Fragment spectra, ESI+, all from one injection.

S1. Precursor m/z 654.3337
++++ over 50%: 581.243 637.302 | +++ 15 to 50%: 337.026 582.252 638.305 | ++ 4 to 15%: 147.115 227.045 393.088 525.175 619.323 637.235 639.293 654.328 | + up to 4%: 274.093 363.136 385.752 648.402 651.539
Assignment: Unassigned. RT = 10.3 min

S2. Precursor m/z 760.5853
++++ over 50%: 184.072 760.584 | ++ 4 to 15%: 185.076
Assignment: Fragments are those of a phosphatidylcholine. Mass fits PC 34:1, C42H82NO8P, as [M+H]+. Only the total of carbons and double bonds is known. RT = 9.6 min.
Annotated peaks: 760.584: precursor; 184.072: C5H15NO4P+

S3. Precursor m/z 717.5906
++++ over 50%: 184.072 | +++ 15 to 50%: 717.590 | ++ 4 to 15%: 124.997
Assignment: Level 3: SM 35:1;O2 | C40H81N2O6P | [M+H]+. Only the total of carbons and double bonds is known. RT = 10.5 min.
Annotated peaks: 717.590: precursor; 184.072: C5H15NO4P+

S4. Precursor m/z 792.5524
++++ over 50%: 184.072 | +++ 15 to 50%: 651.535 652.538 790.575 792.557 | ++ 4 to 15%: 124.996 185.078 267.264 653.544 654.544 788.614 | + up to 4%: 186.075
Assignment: Composition C45H79NO8P+; not identified further. Confidence 0.97. RT = 10.8 min.
Annotated peaks: 792.557: precursor; 651.535: C43H71O4+; 184.072: C5H15NO4P+

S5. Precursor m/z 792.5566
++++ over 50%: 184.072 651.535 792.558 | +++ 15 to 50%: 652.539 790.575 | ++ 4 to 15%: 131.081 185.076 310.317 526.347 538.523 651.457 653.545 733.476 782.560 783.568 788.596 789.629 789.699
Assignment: Composition C45H79NO8P+; not identified further. Likely class: Glycerophospholipids. Confidence 1.00. RT = 10.0 min.
Annotated peaks: 792.558: precursor; 733.476: C42H70O8P+; 651.535: C43H71O4+; 526.347: C25H53NO8P+; 184.072: C5H15NO4P+

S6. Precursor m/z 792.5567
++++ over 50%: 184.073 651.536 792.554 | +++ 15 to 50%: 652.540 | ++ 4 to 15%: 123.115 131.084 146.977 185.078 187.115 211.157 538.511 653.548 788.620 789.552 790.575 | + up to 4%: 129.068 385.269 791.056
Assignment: Composition C45H79NO8P+; not identified further. Likely class: Glycerophospholipids. Confidence 0.97. RT = 9.5 min.
Annotated peaks: 792.554: precursor; 653.548: C43H73O4+; 652.540: C39H75NO4P+; 651.536: C43H71O4+; 184.073: C5H15NO4P+

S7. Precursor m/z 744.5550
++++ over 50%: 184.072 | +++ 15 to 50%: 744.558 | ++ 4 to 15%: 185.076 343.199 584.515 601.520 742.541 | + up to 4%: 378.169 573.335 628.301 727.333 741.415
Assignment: Composition C41H79NO8P+; not identified further. Likely class: Glycerophospholipids. Confidence 0.94. RT = 9.5 min.
Annotated peaks: 744.558: precursor; 601.520: C39H69O4+; 584.515: C35H71NO3P+; 184.072: C5H15NO4P+

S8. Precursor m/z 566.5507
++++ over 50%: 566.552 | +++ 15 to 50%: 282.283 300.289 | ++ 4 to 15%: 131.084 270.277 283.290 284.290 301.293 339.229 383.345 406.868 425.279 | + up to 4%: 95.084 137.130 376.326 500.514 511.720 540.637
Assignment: Composition C36H72NO3+; not identified further. Confidence 0.91. RT = 10.1 min.
Annotated peaks: 566.552: precursor; 300.289: C18H38NO2+; 95.084: C7H11+
Chance of each structure for C36H71NO3 [M+H]+: CCCCCCCCCCCCCCCCCC(=O)NCCCCCCCCCCCCCCCCCC(=O)O 19%; not listed 81%

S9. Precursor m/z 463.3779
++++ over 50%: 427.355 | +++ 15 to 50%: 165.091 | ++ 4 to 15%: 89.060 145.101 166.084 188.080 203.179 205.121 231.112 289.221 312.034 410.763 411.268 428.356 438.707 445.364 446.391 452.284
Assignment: Composition C29H51O4+; not identified further. Likely class: Steroids and steroid derivatives. Confidence 0.92. RT = 10.2 min.
Annotated peaks: 445.364: C29H49O3+; 427.355: C29H47O2+; 205.121: C13H17O2+; 203.179: C15H23+; 165.091: C10H13O2+; 145.101: C11H13+

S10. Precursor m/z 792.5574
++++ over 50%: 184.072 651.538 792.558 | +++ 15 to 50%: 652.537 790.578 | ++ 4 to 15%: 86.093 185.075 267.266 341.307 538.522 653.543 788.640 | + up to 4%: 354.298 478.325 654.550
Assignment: Composition C45H79NO8P+; not identified further. Likely class: Glycerophospholipids. Confidence 0.97. RT = 10.0 min.
Annotated peaks: 792.558: precursor; 651.538: C43H71O4+; 538.522: C34H68NO3+; 267.266: C18H35O+; 184.072: C5H15NO4P+

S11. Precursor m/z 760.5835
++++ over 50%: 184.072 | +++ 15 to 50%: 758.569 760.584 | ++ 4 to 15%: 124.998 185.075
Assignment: [M+H]+ of PC 34:1, C42H82NO8P (rule-based lipid annotation). RT = 10.9 min.
Annotated peaks: 760.584: precursor; 184.072: C5H15NO4P+

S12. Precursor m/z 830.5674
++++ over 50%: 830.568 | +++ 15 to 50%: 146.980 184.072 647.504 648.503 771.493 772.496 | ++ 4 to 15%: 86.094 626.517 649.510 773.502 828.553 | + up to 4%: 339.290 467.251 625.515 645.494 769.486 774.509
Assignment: Lipid PC 38:5 (C46H82NO8P, [M+Na]+); chains and positions are not fixed. Confidence 0.94. RT = 10.3 min.
Annotated peaks: 830.568: precursor; 772.496: C43H74NaO8P+•; 771.493: C43H73NaO8P+; 626.517: C40H68NO4+; 339.290: C21H39O3+

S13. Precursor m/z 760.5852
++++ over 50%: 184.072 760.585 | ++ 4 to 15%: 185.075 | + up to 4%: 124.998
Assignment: Lipid: PC 34:1 (C42H82NO8P, [M+H]+). RT = 9.6 min.
Annotated peaks: 760.585: precursor; 184.072: C5H15NO4P+

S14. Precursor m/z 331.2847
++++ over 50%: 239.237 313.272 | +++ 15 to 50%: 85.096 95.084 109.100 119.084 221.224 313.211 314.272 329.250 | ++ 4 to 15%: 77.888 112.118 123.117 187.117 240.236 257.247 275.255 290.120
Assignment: C19H39O4+; most likely C19H38O4 as [M+H]+. No structure assigned. Confidence 0.90. RT = 9.6 min.
Annotated peaks: 313.272: C19H37O3+; 257.247: C16H33O2+; 239.237: C16H31O+; 123.117: C9H15+; 109.100: C8H13+

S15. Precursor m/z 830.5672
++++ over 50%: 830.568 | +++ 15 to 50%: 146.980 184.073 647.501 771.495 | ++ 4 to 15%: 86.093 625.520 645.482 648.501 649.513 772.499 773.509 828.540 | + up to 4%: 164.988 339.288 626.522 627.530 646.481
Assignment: Lipid PC 38:5 (C46H82NO8P, [M+Na]+); chains and positions are not fixed. Confidence 0.94. RT = 10.3 min.
Annotated peaks: 830.568: precursor; 773.509: C43H75NaO8P+; 772.499: C43H74NaO8P+•; 771.495: C43H73NaO8P+

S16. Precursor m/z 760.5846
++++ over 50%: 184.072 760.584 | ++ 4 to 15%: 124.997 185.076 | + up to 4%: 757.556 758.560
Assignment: Lipid: PC 34:1 (C42H82NO8P, [M+H]+). Only the total of carbons and double bonds is known. RT = 10.2 min.
Annotated peaks: 760.584: precursor; 184.072: C5H15NO4P+

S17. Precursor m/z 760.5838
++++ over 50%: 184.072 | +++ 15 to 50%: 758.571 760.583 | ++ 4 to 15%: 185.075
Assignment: Lipid: PC 34:1 (C42H82NO8P, [M+H]+). RT = 10.9 min.
Annotated peaks: 760.583: precursor; 184.072: C5H15NO4P+

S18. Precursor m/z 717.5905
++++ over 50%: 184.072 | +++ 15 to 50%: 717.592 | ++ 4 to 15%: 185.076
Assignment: Level 3: SM 35:1;O2 | C40H81N2O6P | [M+H]+. RT = 10.5 min.
Annotated peaks: 717.592: precursor; 184.072: C5H15NO4P+

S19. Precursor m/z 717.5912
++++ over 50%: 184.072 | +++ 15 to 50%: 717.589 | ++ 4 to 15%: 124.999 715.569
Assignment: SM 35:1;O2, C40H81N2O6P, [M+H]+; sphingomyelin by its class-specific fragments. RT = 10.2 min.
Annotated peaks: 717.589: precursor; 184.072: C5H15NO4P+

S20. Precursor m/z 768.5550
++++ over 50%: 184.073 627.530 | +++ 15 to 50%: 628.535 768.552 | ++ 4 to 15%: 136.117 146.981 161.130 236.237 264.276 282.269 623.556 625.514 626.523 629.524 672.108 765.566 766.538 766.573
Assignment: Composition C43H79NO8P+; not identified further. Likely class: Glycerophospholipids. Confidence 0.97. RT = 10.9 min.
Annotated peaks: 768.552: precursor; 629.524: C37H74O5P+; 626.523: C37H73NO4P+; 236.237: C16H30N+; 184.073: C5H15NO4P+

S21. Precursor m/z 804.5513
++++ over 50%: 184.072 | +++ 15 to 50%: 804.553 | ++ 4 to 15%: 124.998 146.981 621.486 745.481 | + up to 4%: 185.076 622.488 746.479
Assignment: Lipid PC 38:7 (C46H78NO8P, [M+H]+); chains and positions are not fixed. Confidence 0.94. RT = 10.9 min.
Annotated peaks: 804.553: precursor; 745.481: C43H70O8P+; 184.072: C5H15NO4P+

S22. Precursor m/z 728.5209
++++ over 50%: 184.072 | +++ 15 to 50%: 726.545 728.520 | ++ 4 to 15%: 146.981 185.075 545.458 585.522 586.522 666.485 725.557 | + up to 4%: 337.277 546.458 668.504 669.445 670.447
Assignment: Composition C38H76NNaO8P+; not identified further. Likely class: Glycerophospholipids. Another ion of the same compound would help confirm this. Confidence 0.97. RT = 10.1 min.
Annotated peaks: 728.520: precursor; 585.522: C37H70NaO3+; 146.981: C2H5NaO4P+

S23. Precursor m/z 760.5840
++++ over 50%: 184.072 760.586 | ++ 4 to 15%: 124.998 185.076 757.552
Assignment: Fragments are those of a phosphatidylcholine. Mass fits PC 34:1, C42H82NO8P, as [M+H]+. RT = 9.1 min.
Annotated peaks: 760.586: precursor; 184.072: C5H15NO4P+

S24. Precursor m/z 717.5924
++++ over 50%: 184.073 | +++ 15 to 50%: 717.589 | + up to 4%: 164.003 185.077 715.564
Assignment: Level 3: SM 35:1;O2 | C40H81N2O6P | [M+H]+. RT = 10.2 min.
Annotated peaks: 717.589: precursor; 184.073: C5H15NO4P+

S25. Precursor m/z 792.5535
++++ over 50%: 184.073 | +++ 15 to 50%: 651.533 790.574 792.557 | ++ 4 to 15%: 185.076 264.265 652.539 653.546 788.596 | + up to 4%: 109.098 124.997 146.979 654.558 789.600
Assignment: Composition C45H79NO8P+; not identified further. Likely class: Glycerophospholipids. Confidence 0.97. RT = 10.7 min.
Annotated peaks: 792.557: precursor; 651.533: C43H71O4+; 184.073: C5H15NO4P+

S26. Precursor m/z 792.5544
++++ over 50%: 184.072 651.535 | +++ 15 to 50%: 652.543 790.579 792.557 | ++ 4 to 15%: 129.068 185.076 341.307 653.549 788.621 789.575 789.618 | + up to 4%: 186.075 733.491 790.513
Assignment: Composition C45H79NO8P+; not identified further. Confidence 0.97. RT = 10.6 min.
Annotated peaks: 792.557: precursor; 653.549: C43H73O4+; 652.543: C39H75NO4P+; 651.535: C43H71O4+; 184.072: C5H15NO4P+

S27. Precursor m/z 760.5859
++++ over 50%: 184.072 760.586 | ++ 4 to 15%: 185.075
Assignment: Lipid: PC 34:1 (C42H82NO8P, [M+H]+). Only the total of carbons and double bonds is known. RT = 9.7 min.
Annotated peaks: 760.586: precursor; 184.072: C5H15NO4P+

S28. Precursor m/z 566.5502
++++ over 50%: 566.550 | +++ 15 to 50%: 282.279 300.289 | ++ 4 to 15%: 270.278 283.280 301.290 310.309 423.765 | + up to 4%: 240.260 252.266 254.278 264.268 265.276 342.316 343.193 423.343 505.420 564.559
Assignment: Composition C36H72NO3+; not identified further. Confidence 1.00. RT = 10.5 min.
Annotated peaks: 566.550: precursor; 310.309: C20H40NO+; 300.289: C18H38NO2+; 282.279: C18H36NO+; 270.278: C17H36NO+; 264.268: C18H34N+

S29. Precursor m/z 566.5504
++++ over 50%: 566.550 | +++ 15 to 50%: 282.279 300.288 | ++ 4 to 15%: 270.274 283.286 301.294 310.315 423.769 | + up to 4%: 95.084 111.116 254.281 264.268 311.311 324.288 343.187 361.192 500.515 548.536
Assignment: Composition C36H72NO3+; not identified further. Confidence 1.00. RT = 10.5 min.
Annotated peaks: 566.550: precursor; 548.536: C36H70NO2+; 324.288: C20H38NO2+; 300.288: C18H38NO2+; 282.279: C18H36NO+; 264.268: C18H34N+

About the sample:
Source: Mus musculus
Acquired on: maXis
Material: feces
Strain: C57Bl/6
Treatment: high-fat diet
Time: 11 months
Method: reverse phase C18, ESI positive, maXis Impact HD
Health: NASH, HCC, no IgA
Antibiotics: none
Genotype: Iga knockout
Extract: ethanol-water (9:1)
Project: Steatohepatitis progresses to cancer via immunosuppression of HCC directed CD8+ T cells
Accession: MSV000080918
